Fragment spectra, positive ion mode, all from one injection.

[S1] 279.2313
# above 10% of base peak
67.0546 [C5H7+],81.0700 [C6H9+],93.0698 [C7H9+],95.0854 [C7H11+],109.1011 [C8H13+],123.1166 [C9H15+],135.1164 [C10H15+],137.1321 [C10H17+],219.0573,279.2319 [precursor]
Call: The ion is C18H31O2+. Likely class: Fatty Acyls. (p = 1.00). Elutes at 4.8 min.

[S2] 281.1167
# above 10% of base peak
133.0647 [C9H9O+],263.1063 [C18H15O2+ (H2O lost)],281.1167 [precursor]
# below 10%
105.0699 [C8H9+],107.0490 [C7H7O+],134.0679,149.0597 [C9H9O2+],245.0958 [C18H13O+ (2 H2O lost)]
Call: The ion is C18H17O3+. Likely class: Furanoid lignans. (p = 0.98). Elutes at 4.2 min.
Possible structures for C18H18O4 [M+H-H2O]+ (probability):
  Enterolactone, O=C1OCC(Cc2cccc(O)c2)C1Cc1cccc(O)c1, p=0.30
  not listed, p=0.70

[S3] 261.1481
# above 10% of base peak
147.0803 [C10H11O+],243.1374 [C16H19O2+ (H2O lost)],261.1486 [precursor]
# below 10%
81.0695 [C6H9+],119.0855 [C9H11+],133.1011 [C10H13+],165.0916 [C10H13O2+ (C6H8O lost)],192.2438,215.1427 [C15H19O+ (CH2O2 lost)],243.2116
Call: The ion is C16H21O3+. (p = 0.97). Elutes at 4.6 min.

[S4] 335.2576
# above 10% of base peak
81.0696 [C6H9+],93.0698 [C7H9+],95.0855 [C7H11+],107.0855 [C8H11+],109.1012 [C8H13+],121.1012 [C9H13+],123.1167 [C9H15+],135.1167 [C10H15+],149.1322 [C11H17+],163.1474 [C12H19+]
Call: The ion is C21H35O3+. (p = 1.00). Elutes at 4.9 min.

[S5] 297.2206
# above 10% of base peak
85.0648 [C5H9O+],95.0854 [C7H11+],159.1167 [C12H15+],171.1166 [C13H15+],183.1162 [C14H15+],223.1480 [C17H19+ (C4H10O lost)],241.1581 [C17H21O+ (C4H8 lost)],279.2100 [C21H27+ (H2O lost)],297.2206 [precursor]
# below 10%
145.1011 [C11H13+]
Call: The ion is C21H29O+. Likely class: Steroids and steroid derivatives. (p = 0.96). Elutes at 5.0 min.

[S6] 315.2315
# above 10% of base peak
105.0700 [C8H9+],145.1013 [C11H13+],315.2314 [precursor]
# below 10%
81.0699 [C6H9+],95.0854 [C7H11+],107.0854 [C8H11+],131.0853 [C10H11+],133.1011 [C10H13+],267.2097 [C20H27+ (CH4O2 lost)],297.2211 [C21H29O+ (H2O lost)]
Call: The ion is C21H31O2+. (p = 1.00). Elutes at 4.5 min.

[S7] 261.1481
# above 10% of base peak
99.0439 [C5H7O2+],101.0597 [C5H9O2+],133.1008 [C10H13+],147.0803 [C10H11O+],199.1114 [C14H15O+ (C2H6O2 lost)],201.1270 [C14H17O+ (C2H4O2 lost)],215.1431 [C15H19O+ (CH2O2 lost)],225.1275 [C16H17O+ (2 H2O lost)],243.1381 [C16H19O2+ (H2O lost)],261.1490 [precursor]
Call: The ion is C16H21O3+. (p = 1.00). Elutes at 4.3 min.

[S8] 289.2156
# above 10% of base peak
97.0647 [C6H9O+],122.0961,247.1798,271.2046 [C19H27O+ (H2O lost)],289.2155 [precursor]
# below 10%
71.0494 [C4H7O+],85.0650 [C5H9O+],90.9764,147.1162 [C11H15+],187.1478 [C14H19+]
Call: Likely formula C19H28O2 ([M+H]+, ion C19H29O2+). (p = 0.92). Elutes at 4.1 min.
Possible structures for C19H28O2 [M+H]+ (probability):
  CC(=O)C1(C)CCC2C(CCC3=CC(=O)CCC32C)C1C, p=0.09
  CC12CCC3C(CCC4CCC(=O)CC43C)C1CCC2=O, p=0.05
  17beta-hydroxy-5-androsten-3-one, CC12CCC(=O)CC1=CCC1C2CCC2(C)C(O)CCC12, p=0.04
  not listed, p=0.82

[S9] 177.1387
# above 10% of base peak
134.0963 [C9H12N+ (C2H5N lost)],177.1386 [precursor]
# below 10%
58.0654 [C3H8N+],88.0216,91.0543 [C7H7+ (C4H10N2 lost)],94.0396,119.0492,121.1010 [C9H13+ (C2H4N2 lost)],145.0286,149.0596
Call: The ion is C11H17N2+. (p = 1.00). Elutes at 4.2 min.
Possible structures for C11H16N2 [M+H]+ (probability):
  1-methyl-3-phenylpiperazine, CN1CCNC(c2ccccc2)C1, p=0.15
  1-(3-Methylphenyl)piperazine, Cc1cccc(N2CCNCC2)c1, p=0.10
  1-(4-methylphenyl)piperazine, Cc1ccc(N2CCNCC2)cc1, p=0.03
  not listed, p=0.72

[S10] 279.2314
# above 10% of base peak
67.0545 [C5H7+],69.0701 [C5H9+],81.0699 [C6H9+],93.0698 [C7H9+],95.0855 [C7H11+],109.1011 [C8H13+],121.1013 [C9H13+],123.1166 [C9H15+],261.2211 [C18H29O+ (H2O lost)],279.2316 [precursor]
Call: The ion is C18H31O2+. Likely class: Fatty Acyls. (p = 1.00). Elutes at 4.3 min.

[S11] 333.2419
# above 10% of base peak
95.0852 [C7H11+],107.0855 [C8H11+],121.1012 [C9H13+],135.1166 [C10H15+],147.1167 [C11H15+],255.2108 [C19H27+ (C2H6O3 lost)],273.2212 [C19H29O+ (C2H4O2 lost)],297.2207 [C21H29O+ (2 H2O lost)],315.2321 [C21H31O2+ (H2O lost)],333.2413 [precursor]
Call: Likely formula C21H32O3 ([M+H]+, ion C21H33O3+). (p = 0.85). Elutes at 4.8 min.
Possible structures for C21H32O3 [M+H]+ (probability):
  Alfaxalone, CC(=O)C1CCC2C3CCC4CC(O)CCC4(C)C3C(=O)CC12C, p=0.24
  CC(=O)C1CCC2C3CCC4CCC(O)CC4(C)C3C(=O)CC12C, p=0.06
  CC(=O)C1CCC2C3CCC4CCCC(O)C4(C)C3C(=O)CC12C, p=0.05
  CC(=O)C1CCC2C3CCC4CC(O)C(=O)CC4(C)C3CCC12C, p=0.05
  CC(=O)C1CCC2(C)C(CCC3C4CCC(=O)OC4(C)CCC32)C1 (in silico), p=0.03
  not listed, p=0.57

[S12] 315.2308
# above 10% of base peak
95.0854 [C7H11+],297.2203 [C21H29O+ (H2O lost)],315.2314 [precursor]
# below 10%
121.1008 [C9H13+],123.0800 [C8H11O+],133.1010 [C10H13+],135.1175 [C10H15+],145.1011 [C11H13+],147.1168 [C11H15+],255.2107 [C19H27+ (C2H4O2 lost)]
Call: The ion is C21H31O2+. (p = 0.99). Elutes at 4.8 min.

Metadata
Sample origin: Rattus
Mass spectrometer: Q Exactive
Preparation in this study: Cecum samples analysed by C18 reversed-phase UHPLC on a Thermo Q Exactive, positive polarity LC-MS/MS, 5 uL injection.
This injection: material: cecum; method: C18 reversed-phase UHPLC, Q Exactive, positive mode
Study: SEED - Rat Cecum
Keywords: SEED, CMI, rat, cecum
MassIVE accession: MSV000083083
